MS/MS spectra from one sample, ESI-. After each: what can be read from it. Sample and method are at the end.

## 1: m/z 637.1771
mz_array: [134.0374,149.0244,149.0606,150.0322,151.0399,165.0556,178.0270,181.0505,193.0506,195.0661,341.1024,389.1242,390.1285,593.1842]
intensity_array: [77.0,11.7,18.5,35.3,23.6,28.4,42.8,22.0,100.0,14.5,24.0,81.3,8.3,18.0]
ann: ["C8H6O2-•","C8H5O3-","C9H9O2-","C8H6O3-•","C8H7O3-","C9H9O3-","C9H6O4-•","C9H9O4-","C10H9O4-","C10H11O4-",null,"C20H21O8-",null,null]
ID: C29H33O16-; most likely C29H34O16 as [M-H]-. No structure assigned. Energy setting: 27.5.

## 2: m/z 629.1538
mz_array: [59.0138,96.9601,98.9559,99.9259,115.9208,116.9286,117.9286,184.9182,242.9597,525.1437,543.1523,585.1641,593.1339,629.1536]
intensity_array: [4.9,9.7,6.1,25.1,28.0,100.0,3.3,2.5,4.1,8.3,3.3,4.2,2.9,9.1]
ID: Unassigned. Energy setting: 27.5.

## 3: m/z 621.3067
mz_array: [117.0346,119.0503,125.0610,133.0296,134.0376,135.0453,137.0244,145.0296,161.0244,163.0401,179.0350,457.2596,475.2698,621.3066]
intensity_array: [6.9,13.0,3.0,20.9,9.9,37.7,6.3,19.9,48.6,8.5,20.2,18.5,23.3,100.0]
ann: ["C8H5O-","C8H7O-","C7H9O2-","C8H5O2-","C8H6O2-•","C8H7O2-","C7H5O3-","C9H5O2-","C9H5O3-","C9H7O3-","C9H7O4-","C27H37O6- (loss of C9H8O3)","C27H39O7- (loss of C9H6O2)","C36H45O9- precursor"]
ID: C36H45O9-; most likely C36H46O9 as [M-H]-. No structure assigned. Energy setting: 27.5.

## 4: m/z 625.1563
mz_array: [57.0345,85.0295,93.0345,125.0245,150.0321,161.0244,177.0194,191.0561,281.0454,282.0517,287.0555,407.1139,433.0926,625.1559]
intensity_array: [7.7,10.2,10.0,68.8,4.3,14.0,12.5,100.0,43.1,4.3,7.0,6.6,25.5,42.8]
ann: ["C3H5O-","C4H5O2-","C6H5O-","C6H5O3-",null,"C9H5O3-","C9H5O4-","C7H11O6-","C16H9O5-",null,null,"C23H19O7-","C24H17O8- (loss of C7H12O6)","C31H29O14- precursor"]
ID: Ion formula C31H29O14-; adduct and structure open. Energy setting: 27.5.

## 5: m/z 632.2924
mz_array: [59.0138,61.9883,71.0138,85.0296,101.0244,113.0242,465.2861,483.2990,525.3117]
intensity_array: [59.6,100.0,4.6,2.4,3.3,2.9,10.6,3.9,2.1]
ann: ["C2H3O2-",null,"C3H3O2-",null,null,null,"C26H41O7- (loss of C3H5NO7)",null,null]
ID: The ion is best explained as C29H46NO14-. Energy setting: 27.5.

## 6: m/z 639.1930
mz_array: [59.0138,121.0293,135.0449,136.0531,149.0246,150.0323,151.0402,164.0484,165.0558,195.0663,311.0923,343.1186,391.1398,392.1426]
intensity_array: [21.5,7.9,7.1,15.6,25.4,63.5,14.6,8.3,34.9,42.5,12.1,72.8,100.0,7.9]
ann: ["C2H3O2-","C7H5O2-","C8H7O2-","C8H8O2-•","C8H5O3-","C8H6O3-•","C8H7O3-",null,"C9H9O3-","C10H11O4-","C18H15O5-","C19H19O6-","C20H23O8-",null]
ID: C29H35O16-; most likely C29H36O16 as [M-H]-. No structure assigned. Energy setting: 27.5.

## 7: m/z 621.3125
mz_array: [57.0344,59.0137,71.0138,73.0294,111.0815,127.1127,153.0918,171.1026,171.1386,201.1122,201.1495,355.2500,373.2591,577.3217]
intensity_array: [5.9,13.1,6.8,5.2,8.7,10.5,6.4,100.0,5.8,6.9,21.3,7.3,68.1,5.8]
ann: ["C3H5O-","C2H3O2-","C3H3O2-","C3H5O2-","C7H11O-","C8H15O-","C9H13O2-","C9H15O3-","C10H19O2-",null,"C11H21O3-","C20H35O5-",null,null]
ID: C29H49O14-; most likely C29H50O14 as [M-H]-. No structure assigned. Energy setting: 27.5.

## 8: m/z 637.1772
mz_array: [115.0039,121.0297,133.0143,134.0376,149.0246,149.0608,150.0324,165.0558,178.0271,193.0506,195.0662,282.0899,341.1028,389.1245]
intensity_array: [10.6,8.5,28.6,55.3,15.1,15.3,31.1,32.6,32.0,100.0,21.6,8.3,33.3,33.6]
ann: ["C4H3O4-","C7H5O2-","C4H5O5-","C8H6O2-•","C8H5O3-","C9H9O2-","C8H6O3-•","C9H9O3-","C9H6O4-•","C10H9O4-","C10H11O4-",null,null,"C20H21O8-"]
ID: C29H33O16-; most likely C29H34O16 as [M-H]-. No structure assigned. Energy setting: 27.5.

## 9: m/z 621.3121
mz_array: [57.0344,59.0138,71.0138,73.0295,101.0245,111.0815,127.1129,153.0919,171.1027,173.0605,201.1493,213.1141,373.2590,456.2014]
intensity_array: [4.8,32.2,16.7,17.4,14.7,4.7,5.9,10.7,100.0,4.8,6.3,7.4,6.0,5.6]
ann: ["C3H5O-","C2H3O2-","C3H3O2-","C3H5O2-","C4H5O3-","C7H11O-","C8H15O-","C9H13O2-","C9H15O3-","C11H9O2-","C11H21O3-","C11H17O4-",null,null]
ID: C29H49O14-; most likely C29H50O14 as [M-H]-. No structure assigned. Energy setting: 27.5.

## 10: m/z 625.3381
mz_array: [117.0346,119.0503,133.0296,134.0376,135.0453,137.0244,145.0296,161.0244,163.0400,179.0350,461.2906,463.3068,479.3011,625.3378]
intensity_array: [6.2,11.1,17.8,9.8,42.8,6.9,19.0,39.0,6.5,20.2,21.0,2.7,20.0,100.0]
ann: ["C8H5O-","C8H7O-","C8H5O2-","C8H6O2-•","C8H7O2-","C7H5O3-","C9H5O2-","C9H5O3-","C9H7O3-","C9H7O4-","C27H41O6- (loss of C9H8O3)","C27H43O6- (loss of C9H6O3)","C27H43O7- (loss of C9H6O2)","C36H49O9- precursor"]
ID: C36H49O9-; most likely C36H50O9 as [M-H]-. No structure assigned. Energy setting: 27.5.

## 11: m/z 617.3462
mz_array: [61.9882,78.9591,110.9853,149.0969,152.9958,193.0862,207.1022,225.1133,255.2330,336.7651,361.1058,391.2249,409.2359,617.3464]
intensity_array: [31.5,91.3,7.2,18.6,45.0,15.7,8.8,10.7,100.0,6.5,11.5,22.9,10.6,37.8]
ann: [null,"O3P-","CH4O4P-","C10H13O-","C3H6O5P-",null,null,"C12H17O4-","C16H31O2-",null,"C15H22O8P-",null,"C19H38O7P-","C31H54O10P- precursor"]
ID: Ion formula C31H54O10P-; adduct and structure open. Class: Glycerophospholipids. Energy setting: 27.5.

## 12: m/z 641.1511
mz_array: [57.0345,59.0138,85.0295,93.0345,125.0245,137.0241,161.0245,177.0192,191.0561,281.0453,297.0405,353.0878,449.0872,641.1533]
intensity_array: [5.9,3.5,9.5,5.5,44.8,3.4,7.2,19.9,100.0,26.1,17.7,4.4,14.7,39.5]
ann: ["C3H5O-",null,"C4H5O2-","C6H5O-","C6H5O3-",null,"C9H5O3-","C9H5O4-","C7H11O6-","C16H9O5-","C16H9O6-","C16H17O9-",null,"C31H29O15- precursor"]
ID: C31H29O15-; most likely C31H30O15 as [M-H]-. No structure assigned. Energy setting: 27.5.

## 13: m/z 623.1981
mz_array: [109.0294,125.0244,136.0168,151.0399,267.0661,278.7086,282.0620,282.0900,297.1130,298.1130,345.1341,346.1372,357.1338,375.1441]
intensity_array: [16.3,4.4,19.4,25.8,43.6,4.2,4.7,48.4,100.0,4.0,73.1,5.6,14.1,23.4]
ann: ["C6H5O2-","C6H5O3-","C7H4O3-•","C8H7O3-","C16H11O4-",null,null,"C17H14O4-•","C18H17O4-",null,null,null,null,null]
ID: C29H35O15-; most likely C29H36O15 as [M-H]-. No structure assigned. Class: Lignan glycosides. Energy setting: 27.5.

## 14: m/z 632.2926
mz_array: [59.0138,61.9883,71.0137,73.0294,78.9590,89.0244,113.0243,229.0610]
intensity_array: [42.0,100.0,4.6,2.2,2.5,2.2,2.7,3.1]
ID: Unknown. Energy setting: 27.5.

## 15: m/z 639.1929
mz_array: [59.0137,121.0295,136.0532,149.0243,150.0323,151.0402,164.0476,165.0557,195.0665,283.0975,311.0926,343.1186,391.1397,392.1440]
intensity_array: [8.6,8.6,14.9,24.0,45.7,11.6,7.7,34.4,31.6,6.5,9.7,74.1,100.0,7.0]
ann: ["C2H3O2-","C7H5O2-","C8H8O2-•","C8H5O3-","C8H6O3-•","C8H7O3-",null,"C9H9O3-","C10H11O4-","C17H15O4-","C18H15O5-","C19H19O6-","C20H23O8-",null]
ID: C29H35O16-; most likely C29H36O16 as [M-H]-. No structure assigned. Energy setting: 27.5.

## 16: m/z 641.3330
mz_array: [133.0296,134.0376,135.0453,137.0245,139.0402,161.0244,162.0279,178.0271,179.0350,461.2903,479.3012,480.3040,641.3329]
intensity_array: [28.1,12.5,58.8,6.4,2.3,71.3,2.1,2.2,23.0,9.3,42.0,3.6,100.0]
ann: ["C8H5O2-","C8H6O2-•","C8H7O2-","C7H5O3-",null,"C9H5O3-",null,null,"C9H7O4-",null,"C27H43O7- (loss of C9H6O3)",null,"C36H49O10- precursor"]
ID: Ion formula C36H49O10-; adduct and structure open. Class: Steroids and steroid derivatives. Energy setting: 27.5.

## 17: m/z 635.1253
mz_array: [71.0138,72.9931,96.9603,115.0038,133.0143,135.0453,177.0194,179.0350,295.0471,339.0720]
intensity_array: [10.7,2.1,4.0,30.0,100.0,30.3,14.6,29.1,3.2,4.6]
ann: ["C3H3O2-",null,null,"C4H3O4-","C4H5O5-","C8H7O2-","C9H5O4-","C9H7O4-",null,"C15H15O9-"]
ID: Ion C28H27O17-; neutral C28H28O17, RDBE 15; structure open. Energy setting: 27.5.

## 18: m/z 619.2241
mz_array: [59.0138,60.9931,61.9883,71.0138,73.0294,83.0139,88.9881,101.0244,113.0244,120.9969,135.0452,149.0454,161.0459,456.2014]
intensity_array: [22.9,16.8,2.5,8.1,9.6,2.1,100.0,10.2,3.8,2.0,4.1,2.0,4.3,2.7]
ann: ["C2H3O2-","CHO3-",null,"C3H3O2-","C3H5O2-",null,"C2HO4-","C4H5O3-",null,null,"C8H7O2-",null,"C6H9O5-",null]
ID: Ion formula probably C27H39O16-. Energy setting: 27.5.

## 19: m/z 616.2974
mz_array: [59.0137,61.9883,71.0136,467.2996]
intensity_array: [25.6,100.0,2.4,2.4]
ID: Not annotated. Energy setting: 27.5.

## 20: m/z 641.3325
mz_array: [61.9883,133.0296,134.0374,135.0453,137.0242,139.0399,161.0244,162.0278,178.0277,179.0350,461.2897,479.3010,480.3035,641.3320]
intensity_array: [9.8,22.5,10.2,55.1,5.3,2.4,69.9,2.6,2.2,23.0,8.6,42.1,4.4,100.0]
ann: [null,"C8H5O2-","C8H6O2-•","C8H7O2-","C7H5O3-",null,"C9H5O3-",null,null,"C9H7O4-",null,null,null,"C36H49O10- precursor"]
ID: Ion formula C36H49O10-; adduct and structure open. Class: Steroids and steroid derivatives. Energy setting: 27.5.

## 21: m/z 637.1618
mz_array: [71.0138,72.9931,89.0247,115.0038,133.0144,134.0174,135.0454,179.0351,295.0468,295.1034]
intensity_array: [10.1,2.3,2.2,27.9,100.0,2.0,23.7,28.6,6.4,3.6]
ann: ["C3H3O2-",null,null,"C4H3O4-","C4H5O5-",null,"C8H7O2-","C9H7O4-","C13H11O8-",null]
ID: Ion formula probably C25H33O19-. Energy setting: 27.5.

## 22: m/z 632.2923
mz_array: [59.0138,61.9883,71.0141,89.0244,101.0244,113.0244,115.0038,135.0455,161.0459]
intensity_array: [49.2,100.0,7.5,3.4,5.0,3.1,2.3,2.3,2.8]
ann: ["C2H3O2-",null,"C3H3O2-",null,"C4H5O3-",null,null,null,null]
ID: The ion is best explained as C29H46NO14-. Energy setting: 27.5.

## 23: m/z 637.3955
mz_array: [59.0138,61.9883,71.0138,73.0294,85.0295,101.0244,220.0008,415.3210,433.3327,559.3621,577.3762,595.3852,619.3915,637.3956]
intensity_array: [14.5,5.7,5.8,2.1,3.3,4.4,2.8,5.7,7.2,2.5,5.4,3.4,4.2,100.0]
ann: ["C2H3O2-",null,"C3H3O2-","C3H5O2-","C4H5O2-","C4H5O3-",null,null,"C27H45O4-",null,"C33H53O8- (loss of C2H4O2)","C33H55O9- (loss of C2H2O)",null,"C35H57O10- precursor"]
ID: Ion formula C35H57O10-; adduct and structure open. Energy setting: 27.5.

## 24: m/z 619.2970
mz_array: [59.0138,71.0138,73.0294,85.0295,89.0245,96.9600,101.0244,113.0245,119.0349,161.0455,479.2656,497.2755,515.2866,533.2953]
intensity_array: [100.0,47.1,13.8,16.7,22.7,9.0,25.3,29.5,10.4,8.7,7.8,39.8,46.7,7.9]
ann: ["C2H3O2-","C3H3O2-","C3H5O2-","C4H5O2-","C3H5O3-",null,"C4H5O3-","C5H5O3-","C4H7O4-","C6H9O5-","C26H39O8- (loss of C3H8O6)","C26H41O9- (loss of C3H6O5)","C26H43O10- (loss of C3H4O4)",null]
ID: Ion formula probably C29H47O14-. Energy setting: 27.5.

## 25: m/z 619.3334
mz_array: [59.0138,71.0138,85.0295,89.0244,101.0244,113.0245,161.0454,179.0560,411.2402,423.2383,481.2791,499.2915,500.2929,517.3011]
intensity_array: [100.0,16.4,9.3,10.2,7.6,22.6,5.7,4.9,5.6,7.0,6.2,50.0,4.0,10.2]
ann: ["C2H3O2-","C3H3O2-","C4H5O2-","C3H5O3-","C4H5O3-","C5H5O3-","C6H9O5-","C6H11O6-","C22H35O7-",null,null,"C26H43O9- (loss of C4H8O4)",null,null]
ID: Ion formula C30H51O13-; adduct and structure open. Energy setting: 27.5.

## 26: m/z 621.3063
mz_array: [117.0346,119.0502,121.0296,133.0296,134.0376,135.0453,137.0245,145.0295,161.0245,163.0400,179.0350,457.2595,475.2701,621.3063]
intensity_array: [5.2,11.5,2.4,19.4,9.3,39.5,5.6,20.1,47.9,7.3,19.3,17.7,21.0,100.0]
ann: ["C8H5O-","C8H7O-","C7H5O2-","C8H5O2-","C8H6O2-•","C8H7O2-","C7H5O3-","C9H5O2-","C9H5O3-","C9H7O3-","C9H7O4-","C27H37O6- (loss of C9H8O3)","C27H39O7- (loss of C9H6O2)","C36H45O9- precursor"]
ID: C36H45O9-; most likely C36H46O9 as [M-H]-. No structure assigned. Energy setting: 27.5.

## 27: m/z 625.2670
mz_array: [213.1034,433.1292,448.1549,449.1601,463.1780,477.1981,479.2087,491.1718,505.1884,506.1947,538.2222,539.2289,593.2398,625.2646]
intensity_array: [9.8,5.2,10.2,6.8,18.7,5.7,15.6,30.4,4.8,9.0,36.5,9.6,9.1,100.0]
ann: ["C13H13N2O-",null,null,"C24H23N3O6-•",null,"C34H25N2O- (loss of CH12N2O6)",null,"C26H25N3O7-•","C30H25N4O4- (loss of C5H12O3)","C27H28N3O7- (loss of C8H9N)","C31H30N4O5-•",null,null,"C35H37N4O7- precursor"]
ID: C35H37N4O7-; most likely C35H38N4O7 as [M-H]-. No structure assigned. Energy setting: 27.5.

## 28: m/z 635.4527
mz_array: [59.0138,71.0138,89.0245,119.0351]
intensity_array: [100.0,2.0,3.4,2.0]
ann: ["C2H3O2-",null,null,null]
ID: Level 4: C37H63O8-. Energy setting: 27.5.

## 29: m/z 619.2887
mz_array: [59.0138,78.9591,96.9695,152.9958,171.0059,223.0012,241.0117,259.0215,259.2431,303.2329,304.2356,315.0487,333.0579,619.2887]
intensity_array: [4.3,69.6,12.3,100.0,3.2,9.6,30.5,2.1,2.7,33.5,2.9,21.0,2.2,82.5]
ann: ["C2H3O2-","O3P-","H2O4P-","C3H6O5P-",null,"C6H8O7P-","C6H10O8P-",null,null,"C20H31O2-",null,"C9H16O10P-",null,"C29H48O12P- precursor"]
ID: [M-H]- of LPI 20:4, C29H49O12P (rule-based lipid annotation). Energy setting: 27.5.

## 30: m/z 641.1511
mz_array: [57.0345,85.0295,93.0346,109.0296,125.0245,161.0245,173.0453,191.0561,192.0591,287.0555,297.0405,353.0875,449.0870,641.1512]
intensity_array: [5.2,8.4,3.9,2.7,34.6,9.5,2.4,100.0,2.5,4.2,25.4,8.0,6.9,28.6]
ann: ["C3H5O-","C4H5O2-",null,null,"C6H5O3-","C9H5O3-",null,"C7H11O6-",null,null,"C16H9O6-",null,null,"C31H29O15- precursor"]
ID: C31H29O15-; most likely C31H30O15 as [M-H]-. No structure assigned. Energy setting: 27.5.

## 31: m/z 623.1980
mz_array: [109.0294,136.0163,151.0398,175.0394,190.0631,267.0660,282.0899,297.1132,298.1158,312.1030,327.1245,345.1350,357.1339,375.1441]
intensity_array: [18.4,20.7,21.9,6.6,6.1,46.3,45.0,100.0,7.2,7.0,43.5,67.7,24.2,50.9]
ann: ["C6H5O2-","C7H4O3-•","C8H7O3-",null,null,"C16H11O4-","C17H14O4-•","C18H17O4-",null,null,"C19H19O5-","C19H21O6-",null,null]
ID: C29H35O15-; most likely C29H36O15 as [M-H]-. No structure assigned. Class: Lignan glycosides. Energy setting: 27.5.

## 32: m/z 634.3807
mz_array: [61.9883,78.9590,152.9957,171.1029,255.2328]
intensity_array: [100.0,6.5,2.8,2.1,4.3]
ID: No annotation. Energy setting: 27.5.

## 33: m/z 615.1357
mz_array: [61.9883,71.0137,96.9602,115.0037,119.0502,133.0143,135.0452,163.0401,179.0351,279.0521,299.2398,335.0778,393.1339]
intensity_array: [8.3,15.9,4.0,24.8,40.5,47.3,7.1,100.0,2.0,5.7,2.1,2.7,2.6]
ann: [null,"C3H3O2-",null,"C4H3O4-","C8H7O-","C4H5O5-","C8H7O2-","C9H7O3-",null,"C13H11O7-",null,null,null]
ID: Ion formula C29H27O15-; adduct and structure open. Energy setting: 27.5.

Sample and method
Source given for the study: Adiantum capillus-veneris
Instrument: Q Exactive
Dataset: Reference metabolome of Adiantum capillus-veneris, several tissues, redundant spectra removed
